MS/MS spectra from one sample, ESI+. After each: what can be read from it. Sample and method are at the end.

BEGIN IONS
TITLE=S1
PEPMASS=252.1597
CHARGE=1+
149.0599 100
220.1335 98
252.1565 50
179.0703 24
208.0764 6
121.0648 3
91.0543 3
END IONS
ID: Not annotated. Retention time: 7.4 min.

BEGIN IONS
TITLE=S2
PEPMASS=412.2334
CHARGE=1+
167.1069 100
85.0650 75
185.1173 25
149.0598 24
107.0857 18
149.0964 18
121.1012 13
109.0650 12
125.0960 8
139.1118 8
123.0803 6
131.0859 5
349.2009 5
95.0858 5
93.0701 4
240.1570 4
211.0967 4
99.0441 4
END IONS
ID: C21H34NO7+; most likely C21H30O7 as [M+NH4]+. No structure assigned. Retention time: 7.9 min.
Peak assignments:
85.0650: C5H9O+
93.0701: C7H9+
95.0858: C7H11+
99.0441: C5H7O2+
107.0857: C8H11+
109.0650: C7H9O+
121.1012: C9H13+
123.0803: C8H11O+
125.0960: C8H13O+
131.0859: C10H11+
139.1118: C9H15O+
149.0598: C9H9O2+
149.0964: C10H13O+
167.1069: C10H15O2+
185.1173: C10H17O3+
211.0967: C11H15O4+
349.2009: C20H29O5+ (CH5NO2 lost)

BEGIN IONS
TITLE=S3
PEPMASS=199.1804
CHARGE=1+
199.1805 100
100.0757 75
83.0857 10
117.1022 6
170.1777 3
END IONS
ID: C11H23N2O+; most likely C11H22N2O as [M+H]+. No structure assigned. Retention time: 7.7 min.
Peak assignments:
83.0857: C6H11+
100.0757: C5H10NO+ (C6H13N lost)
117.1022: C5H13N2O+ (C6H10 lost)
199.1805: precursor

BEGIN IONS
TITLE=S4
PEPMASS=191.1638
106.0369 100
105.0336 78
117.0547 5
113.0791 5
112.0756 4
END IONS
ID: Not annotated. Retention time: 7.3 min.

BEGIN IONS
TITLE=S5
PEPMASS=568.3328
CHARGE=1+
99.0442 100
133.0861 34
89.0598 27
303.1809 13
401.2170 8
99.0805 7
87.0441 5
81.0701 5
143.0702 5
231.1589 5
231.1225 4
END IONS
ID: C26H50NO12+; most likely C26H46O12 as [M+NH4]+. No structure assigned. Retention time: 8.4 min.
Peak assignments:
81.0701: C6H9+
87.0441: C4H7O2+
89.0598: C4H9O2+
99.0442: C5H7O2+
99.0805: C6H11O+
133.0861: C6H13O3+
143.0702: C7H11O3+
231.1589: C12H23O4+
303.1809: C15H27O6+

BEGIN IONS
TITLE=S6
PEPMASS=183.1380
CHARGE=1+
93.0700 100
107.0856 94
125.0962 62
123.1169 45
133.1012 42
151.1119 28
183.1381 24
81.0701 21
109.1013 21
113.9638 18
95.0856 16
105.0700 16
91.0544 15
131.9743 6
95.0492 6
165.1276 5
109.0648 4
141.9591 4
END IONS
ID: The ion is C11H19O2+. Retention time: 7.5 min.
Peak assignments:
81.0701: C6H9+
91.0544: C7H7+ (C4H12O2 lost)
93.0700: C7H9+ (C4H10O2 lost)
95.0492: C6H7O+ (C5H12O lost)
95.0856: C7H11+ (C4H8O2 lost)
105.0700: C8H9+ (C3H10O2 lost)
107.0856: C8H11+ (C3H8O2 lost)
109.1013: C8H13+ (C3H6O2 lost)
123.1169: C9H15+ (C2H4O2 lost)
125.0962: C8H13O+ (C3H6O lost)
133.1012: C10H13+ (CH6O2 lost)
151.1119: C10H15O+ (CH4O lost)
165.1276: C11H17O+ (H2O lost)
183.1381: precursor

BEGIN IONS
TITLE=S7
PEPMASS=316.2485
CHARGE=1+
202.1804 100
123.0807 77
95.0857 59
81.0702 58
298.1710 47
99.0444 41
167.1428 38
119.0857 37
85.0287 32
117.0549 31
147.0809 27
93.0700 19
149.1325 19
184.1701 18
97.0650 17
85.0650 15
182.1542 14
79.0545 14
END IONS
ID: The ion is C17H34NO4+. Retention time: 7.9 min.
Peak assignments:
79.0545: C6H7+
81.0702: C6H9+
85.0287: C4H5O2+
85.0650: C5H9O+
93.0700: C7H9+
95.0857: C7H11+
97.0650: C6H9O+
99.0444: C5H7O2+
117.0549: C5H9O3+
119.0857: C9H11+
123.0807: C8H11O+
147.0809: C10H11O+
149.1325: C11H17+
167.1428: C11H19O+
182.1542: C11H20NO+
184.1701: C11H22NO+
202.1804: C11H24NO2+

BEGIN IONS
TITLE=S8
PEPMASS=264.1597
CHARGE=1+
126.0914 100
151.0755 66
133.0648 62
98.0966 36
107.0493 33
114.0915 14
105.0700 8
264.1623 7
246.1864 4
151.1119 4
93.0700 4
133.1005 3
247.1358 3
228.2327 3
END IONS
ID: The ion is C15H22NO3+. Retention time: 8.4 min.
Peak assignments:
98.0966: C6H12N+
105.0700: C8H9+
107.0493: C7H7O+
114.0915: C6H12NO+
126.0914: C7H12NO+
133.0648: C9H9O+
151.0755: C9H11O2+
264.1623: precursor

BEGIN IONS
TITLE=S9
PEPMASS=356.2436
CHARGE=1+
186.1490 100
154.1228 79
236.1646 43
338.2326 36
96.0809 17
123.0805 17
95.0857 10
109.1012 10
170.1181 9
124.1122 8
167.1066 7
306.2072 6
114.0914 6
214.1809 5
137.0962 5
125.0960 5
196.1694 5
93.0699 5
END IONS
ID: C19H34NO5+; most likely C19H33NO5 as [M+H]+. No structure assigned. Retention time: 8.8 min.
Peak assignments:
93.0699: C7H9+
95.0857: C7H11+
96.0809: C6H10N+
109.1012: C8H13+
114.0914: C6H12NO+
123.0805: C8H11O+
124.1122: C8H14N+
125.0960: C8H13O+
137.0962: C9H13O+
154.1228: C9H16NO+
167.1066: C10H15O2+
170.1181: C9H16NO2+
186.1490: C10H20NO2+
196.1694: C12H22NO+
214.1809: C12H24NO2+
236.1646: C14H22NO2+
306.2072: C18H28NO3+ (CH6O2 lost)
338.2326: C19H32NO4+ (H2O lost)

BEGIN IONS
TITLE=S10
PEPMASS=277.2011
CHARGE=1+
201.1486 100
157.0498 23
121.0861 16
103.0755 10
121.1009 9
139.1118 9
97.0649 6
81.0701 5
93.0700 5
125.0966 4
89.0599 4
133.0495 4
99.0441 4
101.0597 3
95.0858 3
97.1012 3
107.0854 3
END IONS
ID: C14H29O5+; most likely C14H28O5 as [M+H]+. No structure assigned. Retention time: 7.3 min.
Peak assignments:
81.0701: C6H9+
89.0599: C4H9O2+
93.0700: C7H9+
97.0649: C6H9O+
103.0755: C5H11O2+
121.0861: C5H13O3+
121.1009: C9H13+
125.0966: C8H13O+
133.0495: C5H9O4+
139.1118: C9H15O+
201.1486: C11H21O3+ (C3H8O2 lost)
Chance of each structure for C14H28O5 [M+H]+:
13% COCCOCCOC(=O)CCCCCCCCO (in silico)
87% other

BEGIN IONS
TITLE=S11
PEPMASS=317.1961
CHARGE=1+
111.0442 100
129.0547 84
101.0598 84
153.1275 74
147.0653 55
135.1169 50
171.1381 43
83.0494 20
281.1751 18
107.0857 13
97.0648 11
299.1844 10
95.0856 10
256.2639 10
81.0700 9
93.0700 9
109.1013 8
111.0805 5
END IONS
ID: C16H29O6+; most likely C16H28O6 as [M+H]+. No structure assigned. Retention time: 8.7 min.
Peak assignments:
81.0700: C6H9+
83.0494: C5H7O+
93.0700: C7H9+
95.0856: C7H11+
97.0648: C6H9O+
101.0598: C5H9O2+
107.0857: C8H11+
109.1013: C8H13+
111.0442: C6H7O2+
111.0805: C7H11O+
129.0547: C6H9O3+
135.1169: C10H15+
147.0653: C6H11O4+
153.1275: C10H17O+
171.1381: C10H19O2+
281.1751: C16H25O4+ (2 H2O lost)

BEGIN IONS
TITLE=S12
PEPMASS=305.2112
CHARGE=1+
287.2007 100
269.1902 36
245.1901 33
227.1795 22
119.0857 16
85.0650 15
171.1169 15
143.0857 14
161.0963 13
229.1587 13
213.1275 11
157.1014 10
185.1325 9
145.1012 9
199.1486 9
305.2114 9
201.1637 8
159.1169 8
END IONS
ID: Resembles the [M+H]+ spectrum of androstanedione (CC12CCC3C(CCC4CC(=O)CCC43C)C1CCC2=O, m/z 289.2162); the precursor differs by +O. So [M+H]+ of C19H28O3. The formula is firmer than the structure. Retention time: 8.5 min.
Peak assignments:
119.0857: C9H11+
145.1012: C11H13+
157.1014: C12H13+
159.1169: C12H15+
161.0963: C11H13O+
171.1169: C13H15+
185.1325: C14H17+
201.1637: C15H21+
227.1795: C17H23+ (C2H6O3 lost)
229.1587: C16H21O+ (C3H8O2 lost)
245.1901: C17H25O+ (C2H4O2 lost)
269.1902: C19H25O+ (2 H2O lost)
287.2007: C19H27O2+ (H2O lost)
305.2114: precursor

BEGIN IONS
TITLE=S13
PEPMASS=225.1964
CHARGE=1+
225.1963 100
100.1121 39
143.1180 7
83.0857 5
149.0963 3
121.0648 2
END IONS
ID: Best structure, with high confidence: Dicyclohexylurea, O=C(NC1CCCCC1)NC1CCCCC1 (C13H24N2O, [M+H]+). Class: Organic carbonic acids and derivatives. Retention time: 8.6 min.
Peak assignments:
83.0857: C6H11+ (*C1CCCCC1)
100.1121: C6H14N+ (*NC1CCCCC1)
121.0648: C8H9O+
143.1180: C7H15N2O+ (*NC(=O)NC1CCCCC1)
225.1963: precursor
Chance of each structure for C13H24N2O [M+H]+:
97% Dicyclohexylurea, O=C(NC1CCCCC1)NC1CCCCC1
3% other

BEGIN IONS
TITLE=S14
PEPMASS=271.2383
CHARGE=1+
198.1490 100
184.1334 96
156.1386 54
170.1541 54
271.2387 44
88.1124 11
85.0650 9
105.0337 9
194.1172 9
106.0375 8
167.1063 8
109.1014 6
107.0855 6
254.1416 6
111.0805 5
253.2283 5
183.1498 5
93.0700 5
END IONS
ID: C15H31N2O2+; most likely C15H30N2O2 as [M+H]+. No structure assigned. Retention time: 7.4 min.
Peak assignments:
85.0650: C5H9O+
88.1124: C5H14N+
93.0700: C7H9+
105.0337: C7H5O+
107.0855: C8H11+
109.1014: C8H13+
111.0805: C7H11O+
156.1386: C9H18NO+
170.1541: C10H20NO+
183.1498: C10H19N2O+ (C5H12O lost)
184.1334: C10H18NO2+ (C5H13N lost)
198.1490: C11H20NO2+ (C4H11N lost)
253.2283: C15H29N2O+ (H2O lost)
271.2387: precursor

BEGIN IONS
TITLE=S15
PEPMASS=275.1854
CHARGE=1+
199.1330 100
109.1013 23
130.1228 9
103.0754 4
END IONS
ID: C14H27O5+; most likely C14H26O5 as [M+H]+. No structure assigned. Retention time: 8.0 min.
Peak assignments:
109.1013: C8H13+
199.1330: C11H19O3+ (C3H8O2 lost)

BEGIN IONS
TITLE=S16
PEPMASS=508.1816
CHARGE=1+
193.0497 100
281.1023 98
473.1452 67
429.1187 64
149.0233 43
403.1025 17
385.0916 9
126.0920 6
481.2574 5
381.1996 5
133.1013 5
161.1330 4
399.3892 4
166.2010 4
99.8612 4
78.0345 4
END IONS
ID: The ion is C24H30NO11+. Retention time: 7.6 min.
Peak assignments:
133.1013: C10H13+
149.0233: C8H5O3+
161.1330: C12H17+
193.0497: C10H9O4+
281.1023: C14H17O6+
403.1025: C20H19O9+
429.1187: C22H21O9+ (C2H9NO2 lost)
473.1452: C24H25O10+ (H2O + NH3 lost)

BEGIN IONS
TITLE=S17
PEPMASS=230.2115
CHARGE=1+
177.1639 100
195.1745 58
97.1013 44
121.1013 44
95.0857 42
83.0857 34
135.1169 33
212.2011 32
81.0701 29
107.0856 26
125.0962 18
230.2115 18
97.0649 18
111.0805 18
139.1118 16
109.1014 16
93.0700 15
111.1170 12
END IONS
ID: The ion is C13H28NO2+. Retention time: 7.6 min.
Peak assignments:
81.0701: C6H9+
83.0857: C6H11+
93.0700: C7H9+
95.0857: C7H11+
97.0649: C6H9O+
97.1013: C7H13+
107.0856: C8H11+
109.1014: C8H13+
111.0805: C7H11O+
111.1170: C8H15+
121.1013: C9H13+
125.0962: C8H13O+
135.1169: C10H15+ (C3H13NO2 lost)
177.1639: C13H21+ (2 H2O + NH3 lost)
195.1745: C13H23O+ (H2O + NH3 lost)
212.2011: C13H26NO+ (H2O lost)
230.2115: precursor

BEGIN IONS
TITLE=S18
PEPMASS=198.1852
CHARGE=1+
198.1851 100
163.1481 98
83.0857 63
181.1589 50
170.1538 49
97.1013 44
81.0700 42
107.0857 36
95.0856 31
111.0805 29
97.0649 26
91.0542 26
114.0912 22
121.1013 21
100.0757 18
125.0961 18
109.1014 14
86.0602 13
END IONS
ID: The ion is C12H24NO+. Retention time: 7.5 min.
Peak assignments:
81.0700: C6H9+
83.0857: C6H11+
86.0602: C4H8NO+
91.0542: C7H7+
95.0856: C7H11+
97.0649: C6H9O+
97.1013: C7H13+
100.0757: C5H10NO+ (C7H14 lost)
107.0857: C8H11+ (C4H13NO lost)
109.1014: C8H13+ (C4H11NO lost)
111.0805: C7H11O+ (C5H13N lost)
114.0912: C6H12NO+ (C6H12 lost)
121.1013: C9H13+ (C3H11NO lost)
125.0961: C8H13O+ (C4H11N lost)
163.1481: C12H19+ (H2O + NH3 lost)
170.1538: C10H20NO+ (C2H4 lost)
181.1589: C12H21O+ (NH3 lost)
198.1851: precursor

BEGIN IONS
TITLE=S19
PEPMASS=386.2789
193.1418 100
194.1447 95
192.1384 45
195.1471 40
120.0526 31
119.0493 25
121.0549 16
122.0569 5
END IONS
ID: Not annotated. Retention time: 8.0 min.

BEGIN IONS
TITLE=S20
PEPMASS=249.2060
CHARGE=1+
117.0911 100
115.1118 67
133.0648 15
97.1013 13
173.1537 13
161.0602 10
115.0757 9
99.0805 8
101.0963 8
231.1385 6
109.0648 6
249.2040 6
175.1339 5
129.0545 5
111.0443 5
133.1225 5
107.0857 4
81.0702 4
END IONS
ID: C13H29O4+; most likely C13H28O4 as [M+H]+. No structure assigned. Retention time: 8.1 min.
Peak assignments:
97.1013: C7H13+
99.0805: C6H11O+
101.0963: C6H13O+
107.0857: C8H11+
109.0648: C7H9O+
115.0757: C6H11O2+
115.1118: C7H15O+
117.0911: C6H13O2+
133.1225: C7H17O2+
173.1537: C10H21O2+ (C3H8O2 lost)
175.1339: C9H19O3+ (C4H10O lost)
249.2040: precursor

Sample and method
Source given for the study: environmental samples
Mass spectrometer: Q Exactive
Study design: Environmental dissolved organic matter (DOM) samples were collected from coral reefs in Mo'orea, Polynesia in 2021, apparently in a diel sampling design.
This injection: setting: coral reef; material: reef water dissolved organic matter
Data set: Moorea2021 Diel PearlJam Recharge
